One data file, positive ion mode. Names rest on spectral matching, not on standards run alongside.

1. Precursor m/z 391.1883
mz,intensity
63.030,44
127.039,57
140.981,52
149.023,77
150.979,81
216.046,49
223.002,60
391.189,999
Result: No confident match or formula. tR 7.7 min.

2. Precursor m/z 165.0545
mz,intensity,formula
59.061,15,
67.055,23,
67.964,13,
72.937,20,
81.070,23,
83.060,69,
91.054,50,C7H7+ loss of C2H2O3
95.049,20,
95.086,30,
107.060,184,
109.101,33,
113.964,26,
114.966,15,
119.049,197,C8H7O+ loss of CH2O2
119.086,33,
123.081,19,
124.087,113,
132.974,18,
137.060,25,
137.096,32,
147.044,999,C9H7O2+ loss of H2O
147.080,20,
147.117,25,
148.087,209,
165.055,26,C9H9O3+ (precursor)
Result: Ion formula C9H9O3+; adduct and structure open. Class: Cinnamic acids and derivatives. Estimated probability 1.00. tR 7.7 min.

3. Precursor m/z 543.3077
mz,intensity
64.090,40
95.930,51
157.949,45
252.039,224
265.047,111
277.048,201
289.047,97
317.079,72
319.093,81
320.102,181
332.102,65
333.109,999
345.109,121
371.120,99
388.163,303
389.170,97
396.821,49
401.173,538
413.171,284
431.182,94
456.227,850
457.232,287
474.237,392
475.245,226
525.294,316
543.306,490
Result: No annotation. tR 7.7 min.

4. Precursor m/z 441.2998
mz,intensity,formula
69.070,347,C5H9+
81.070,186,C6H9+
83.086,73,C6H11+
95.086,277,C7H11+
107.086,145,C8H11+
109.101,209,C8H13+
121.101,175,C9H13+
123.117,116,C9H15+
133.101,166,C10H13+
135.117,140,C10H15+
137.132,89,C10H17+
145.101,76,C11H13+
147.118,77,C11H15+
159.117,84,C12H15+
161.134,104,
175.148,79,C13H19+
193.050,758,C10H9O4+
201.056,71,
219.102,78,C13H15O3+
243.102,186,C15H15O3+
245.117,249,C15H17O3+
249.112,999,C14H17O4+
269.153,110,C18H21O2+
281.155,91,
297.149,139,C19H21O3+
298.154,75,
299.165,334,C19H23O3+
307.206,74,C22H27O+
317.175,578,C19H25O4+
325.216,366,C22H29O2+
349.217,163,
367.226,589,C24H31O3+ loss of C4H10O
373.239,70,
381.277,83,
423.288,472,
441.302,196,C28H41O4+ (precursor)
Result: Ion formula C28H41O4+; adduct and structure open. Estimated probability 0.97. tR 7.8 min.

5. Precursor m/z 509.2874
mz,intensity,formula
59.890,27,
173.022,57,
205.047,444,C9H10NaO4+
327.229,999,C20H32NaO2+
346.938,35,
388.441,40,
449.267,68,C27H38NaO4+ loss of C2H4O2
478.267,144,
479.277,66,C28H40NaO5+ loss of CH2O
509.286,636,C29H42NaO6+ (precursor)
Result: C29H42NaO6+; most likely C29H42O6 as [M+Na]+. No structure assigned. Class: Prenol lipids. Estimated probability 0.97. tR 7.9 min.
Structure candidates for C29H42O6 [M+Na]+, most likely first: 0.47 C=CC(C)(CCC=C(C)CCC=C(C)C(O)C(O)C=C(C)C)Oc1ccc(O)cc1CC(=O)OC | 0.53 not listed

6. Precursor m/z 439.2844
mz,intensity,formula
69.070,123,C5H9+
81.070,21,
95.086,26,
123.117,29,
137.133,27,
193.049,15,
205.050,15,
229.086,25,
247.096,999,C14H15O4+
315.159,16,
355.190,38,
371.222,100,C23H31O4+ loss of C5H8
383.222,76,C24H31O4+ loss of C4H8
439.283,71,C28H39O4+ (precursor)
Result: C28H39O4+; most likely C28H38O4 as [M+H]+. No structure assigned. Estimated probability 0.73. tR 7.9 min.

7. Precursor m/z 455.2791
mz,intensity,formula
58.973,48,
67.055,55,C5H7+
81.070,195,C6H9+
93.070,191,C7H9+
95.085,170,C7H11+
107.086,142,C8H11+
109.101,199,C8H13+
119.085,125,C9H11+
121.101,347,C9H13+
121.109,55,
133.101,92,C10H13+
135.117,177,C10H15+
145.100,105,C11H13+
147.117,107,C11H15+
149.132,60,C11H17+
153.055,999,C8H9O3+
159.118,97,C12H15+
161.133,78,C12H17+
163.148,82,C12H19+
173.133,87,C13H17+
177.054,85,C10H9O3+
179.070,80,C10H11O3+
189.164,82,C14H21+
191.070,76,C11H11O3+
193.086,143,C11H13O3+
287.360,58,
327.198,55,
455.278,81,C28H39O5+ (precursor)
Result: Ion formula C28H39O5+; adduct and structure open. Class: Prenol lipids. Estimated probability 0.97. tR 7.9 min.

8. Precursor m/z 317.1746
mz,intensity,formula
69.070,19,
175.039,106,C10H7O3+
193.049,999,C10H9O4+
211.060,14,
317.175,486,C19H25O4+ (precursor)
Result: Ion formula C19H25O4+; adduct and structure open. Estimated probability 0.99. tR 7.9 min.

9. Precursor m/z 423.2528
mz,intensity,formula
67.055,80,C5H7+
81.070,181,C6H9+
93.070,209,C7H9+
95.049,95,C6H7O+
95.085,337,C7H11+
105.070,104,C8H9+
107.085,268,C8H11+
109.101,158,C8H13+
119.085,171,C9H11+
121.101,209,C9H13+
133.101,141,C10H13+
135.080,79,C9H11O+
135.117,147,C10H15+
137.060,113,C8H9O2+
145.101,108,C11H13+
147.080,69,C10H11O+
147.117,146,C11H15+
153.055,999,C8H9O3+
159.117,119,C12H15+
161.096,83,C11H13O+
161.132,101,C12H17+
167.070,132,C9H11O3+
173.132,80,C13H17+
175.075,77,C11H11O2+
187.075,70,C12H11O2+
187.148,74,C14H19+
191.070,131,C11H11O3+
193.086,208,C11H13O3+
215.143,77,C15H19O+
217.159,79,C15H21O+
219.101,98,C13H15O3+
233.081,89,C13H13O4+
259.133,82,C16H19O3+
271.205,133,C19H27O+
405.242,77,C27H33O3+ loss of H2O
423.253,511,C27H35O4+ (precursor)
Result: Tentative composition C27H35O4+. Estimated probability 0.70. tR 7.9 min.

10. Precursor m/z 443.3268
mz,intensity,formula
57.070,16,
71.086,12,
95.086,14,C7H11+
130.065,53,C9H8N+
132.081,31,C9H10N+
144.081,20,C10H10N+
146.060,155,C9H8NO+
159.092,380,C10H11N2+
170.060,19,C11H8NO+
187.087,21,C11H11N2O+
188.071,999,C11H10NO2+
205.097,329,C11H13N2O2+
397.321,34,C26H41N2O+ loss of CH2O2
Result: Putatively C16:0 N-Acyl Tryptophan (C27H42N2O3, [M+H]+): CCCCCCCCCCCCCCCC(=O)NC(Cc1c[nH]c2ccccc12)C(=O)O Branching and double-bond position are not determined by this spectrum. Class: Organic acids and derivatives / Carboxylic acids and derivatives. tR 8.0 min.

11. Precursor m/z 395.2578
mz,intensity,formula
81.070,97,C6H9+
93.070,96,C7H9+
95.085,169,C7H11+
105.070,81,C8H9+
107.085,128,C8H11+
109.101,102,C8H13+
119.085,137,C9H11+
121.101,160,C9H13+
123.117,42,C9H15+
131.086,37,
133.101,136,C10H13+
135.117,108,C10H15+
137.060,42,C8H9O2+
145.101,73,C11H13+
147.117,125,C11H15+
149.132,47,C11H17+
153.055,999,C8H9O3+
159.117,110,C12H15+
161.132,146,C12H17+
163.148,88,C12H19+
165.054,30,
167.070,143,C9H11O3+
173.132,131,C13H17+
175.148,104,C13H19+
179.070,38,
187.148,166,C14H19+
189.164,185,C14H21+
191.070,36,
193.086,173,C11H13O3+
201.164,60,C15H21+
203.180,31,
219.101,34,
229.195,146,C17H25+
243.211,88,C18H27+
255.211,38,
395.258,351,C26H35O3+ (precursor)
Result: Ion formula C26H35O3+; adduct and structure open. Estimated probability 0.99. tR 8.0 min.

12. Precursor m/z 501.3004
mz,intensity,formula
69.070,42,C5H9+
105.033,293,C7H5O+
231.065,305,C13H11O4+
249.076,176,
309.112,999,C19H17O4+
309.145,68,
365.175,42,C23H25O4+
433.237,533,C28H33O4+ loss of C5H8
450.723,43,
Result: Ion formula C33H41O4+; adduct and structure open. Estimated probability 0.99. tR 8.0 min.

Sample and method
Source given for the study: environmental samples
Mass spectrometer: Q Exactive
Preparation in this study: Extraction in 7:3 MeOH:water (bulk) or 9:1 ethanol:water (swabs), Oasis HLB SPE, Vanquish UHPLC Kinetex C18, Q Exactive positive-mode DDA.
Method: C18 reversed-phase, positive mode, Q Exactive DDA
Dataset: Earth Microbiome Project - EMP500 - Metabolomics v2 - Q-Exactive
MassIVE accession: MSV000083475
